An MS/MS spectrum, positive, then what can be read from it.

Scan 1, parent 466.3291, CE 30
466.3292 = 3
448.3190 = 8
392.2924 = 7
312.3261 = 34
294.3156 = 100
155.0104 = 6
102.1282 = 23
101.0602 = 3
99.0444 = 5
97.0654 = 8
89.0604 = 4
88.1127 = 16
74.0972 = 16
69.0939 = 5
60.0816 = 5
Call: Level 3: C23H48NO6P | [M+H]+ | LPE O-18:1 or isomer. Class: ether lysophosphatidylethanolamine. RT 9.7 min.

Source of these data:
Organism or sample type: Homo sapiens
Instrument: Thermo Q Exactive Orbitrap
Material: pancreatic cancer cells
Extract: methanol/MTBE/water lipid extraction (upper MTBE phase)
Strain: MiaPaCa-2
Run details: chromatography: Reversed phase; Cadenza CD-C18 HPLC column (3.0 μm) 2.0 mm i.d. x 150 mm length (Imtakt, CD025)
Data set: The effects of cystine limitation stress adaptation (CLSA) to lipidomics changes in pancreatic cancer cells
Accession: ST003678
